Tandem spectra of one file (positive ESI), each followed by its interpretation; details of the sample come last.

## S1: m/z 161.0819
161.0819 999 precursor
120.0556 932 C6H6N3+
93.0446 619 C5H5N2+
68.0497 345 C4H6N+
96.0442 258
121.0641 248 C6H7N3+•
119.0603 208 C7H7N2+
95.0602 191 C5H7N2+
134.0712 180 C7H8N3+
79.0291 145 C4H3N2+
111.0552 102
92.0493 92 C6H6N+
54.0342 85 C3H4N+
69.0449 77 C3H5N2+
108.0555 68 C5H6N3+
107.0602 63 C6H7N2+
67.0293 61 C3H3N2+
136.0505 46
66.0340 41 C4H4N+
105.0446 37
94.0400 36
94.0478 33
What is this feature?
The ion is C8H9N4+. It comes off at 2 s.

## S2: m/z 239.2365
57.0703 999 C4H9+
95.0853 788 C7H11+
71.0857 747 C5H11+
81.0699 611 C6H9+
85.1011 391 C6H13+
67.0545 374 C5H7+
109.1012 369 C8H13+
83.0855 345 C6H11+
69.0701 276 C5H9+
97.1010 175 C7H13+
55.0546 154 C4H7+
123.1182 102
57.0343 99 C3H5O+
96.0898 73
58.0741 70
86.1052 36
72.0894 32
Annotation?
The ion is C16H31O+. Class: Fatty Acyls. It comes off at 3 s.

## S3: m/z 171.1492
171.1490 999 precursor
89.0708 755 C3H9N2O+
72.0445 485 C3H6NO+
83.0854 177 C6H11+
55.0546 114 C4H7+
69.0700 99 C5H9+
97.1021 53 C7H13+
90.0749 40
95.0859 36 C7H11+
83.0497 35 C5H7O+
81.0706 24
What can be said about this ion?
Likely formula C9H18N2O ([M+H]+, ion C9H19N2O+). It comes off at 3 s.
Structure candidates for C9H18N2O [M+H]+, most likely first: 0.43 3-Cyclohexyl-1,1-dimethylurea, CN(C)C(=O)NC1CCCCC1; 0.57 none of these

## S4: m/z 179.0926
137.0822 999 C6H9N4+
95.0602 252 C5H7N2+
179.0928 157 precursor
138.0864 74
161.0820 62 C8H9N4+
68.0497 56 C4H6N+
120.0558 39
What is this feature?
The ion is C8H11N4O+. It comes off at 4 s.

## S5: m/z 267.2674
57.0703 999 C4H9+
71.0857 753 C5H11+
95.0854 622 C7H11+
81.0699 411 C6H9+
97.1011 405 C7H13+
85.1012 388 C6H13+
69.0701 383 C5H9+
83.0855 353 C6H11+
109.1012 339 C8H13+
67.0545 279 C5H7+
55.0546 193 C4H7+
111.1180 172
123.1181 146
82.0735 40
133.1020 37
111.1107 34
96.0894 34
93.0704 33
85.0654 32
86.1052 31
What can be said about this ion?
The ion is C18H35O+. Class: Fatty Acyls. It comes off at 4 s.

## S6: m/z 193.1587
81.0699 999 C6H9+
95.0854 733 C7H11+
109.0649 668 C7H9O+
67.0546 612 C5H7+
79.0543 504 C6H7+
193.1588 447 precursor
91.0541 428 C7H7+
93.0707 424 C7H9+
105.0709 344
109.1025 285
55.0550 270 C4H7+
69.0707 261 C5H9+
119.0869 239
175.1507 224
83.0501 209 C5H7O+
57.0706 196 C4H9+
149.0612 195
95.0499 194 C6H7O+
81.0340 175 C5H5O+
57.0341 117 C3H5O+
133.1023 113
123.0813 108 C8H11O+
Annotation?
The ion is C13H21O+. It comes off at 4 s.

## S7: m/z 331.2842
95.0862 999 C7H11+
81.0706 846 C6H9+
279.2350 785
57.0706 746 C4H9+
71.0863 378 C5H11+
83.0861 365 C6H11+
67.0548 276 C5H7+
69.0705 266 C5H9+
97.1015 261 C7H13+
109.1021 225 C8H13+
135.1178 215 C10H15+
85.1019 211 C6H13+
93.0702 196 C7H9+
107.0865 196
216.1594 188
226.1281 184
147.9307 170
99.0809 167 C6H11O+
163.0120 161
107.0498 159 C7H7O+
224.0653 157
60.0448 152
Which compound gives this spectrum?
The ion is C19H39O4+. It comes off at 5 s.

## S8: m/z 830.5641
184.0733 999
146.9817 712 C2H5NaO4P+
86.0964 546 C5H12N+
647.5001 102
649.5134 82
81.0699 56 C6H9+
95.0854 53 C7H11+
185.0769 49
648.4946 49
124.9998 49
67.0545 46 C5H7+
71.0731 39
91.0542 34
What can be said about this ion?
The ion is C46H82NNaO8P+. Class: Glycerophospholipids. It comes off at 20 s.

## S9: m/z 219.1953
89.0596 999
57.0703 513 C4H9+
101.0960 292 C6H13O+
55.0546 286 C4H7+
107.0711 215 C4H11O3+
83.0860 66 C6H11+
90.0637 59
145.1238 58
58.0657 37
69.9025 34
Identity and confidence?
The ion is C12H27O3+. Class: Organooxygen compounds. It comes off at 24 s.

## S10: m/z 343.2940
240.2318 999 C15H30NO+
241.2354 224
184.0761 156
264.2722 105
240.2096 50
Best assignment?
The ion is C19H39N2O3+. Class: Carboxylic acids and derivatives. It comes off at 248 s.

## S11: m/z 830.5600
184.0732 999
146.9817 827 C2H5NaO4P+
86.0964 600 C5H12N+
647.4995 122
81.0698 72 C6H9+
649.5157 65
95.0854 64 C7H11+
185.0769 63
648.4987 61
67.0544 54 C5H7+
124.9999 51
91.0541 49 C7H7+
79.0544 44 C6H7+
93.0696 41 C7H9+
71.0856 41 C5H11+
57.0702 40 C4H9+
71.0731 38
69.0701 37
87.0996 36
771.4997 32
What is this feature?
The ion is C46H82NNaO8P+. It comes off at 308 s.

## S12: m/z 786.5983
184.0734 999 C5H15NO4P+
185.0769 163
86.0964 113 C5H12N+
186.0777 50
124.9999 44 C2H6O4P+
Which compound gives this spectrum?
PC 36:2, C44H84NO8P, [M+H]+; phosphatidylcholine by its class-specific fragments. It comes off at 348 s.

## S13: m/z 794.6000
184.0733 999 C5H15NO4P+
86.0964 148 C5H12N+
146.9818 104
185.0769 47
124.9999 42 C2H6O4P+
Best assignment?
Likely formula C46H84NO7P ([M+H]+, ion C46H85NO7P+). Class: Glycerophospholipids. It comes off at 351 s.

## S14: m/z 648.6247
262.2521 999 C18H32N+
263.2556 216
280.2620 127 C18H34NO+
250.2522 102 C17H32N+
264.2675 84 C18H34N+
82.0658 40 C5H8N+
630.6310 34
Which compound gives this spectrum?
Likely formula C42H81NO3 ([M+H]+, ion C42H82NO3+). It comes off at 412 s.

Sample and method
MS platform: Q Exactive
Preparation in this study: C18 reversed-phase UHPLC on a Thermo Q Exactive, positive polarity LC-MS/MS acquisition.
Sample metadata: method: C18 RP-UHPLC, positive mode, Q Exactive; run type: pooled QC
Dataset: ONR HumanStudy
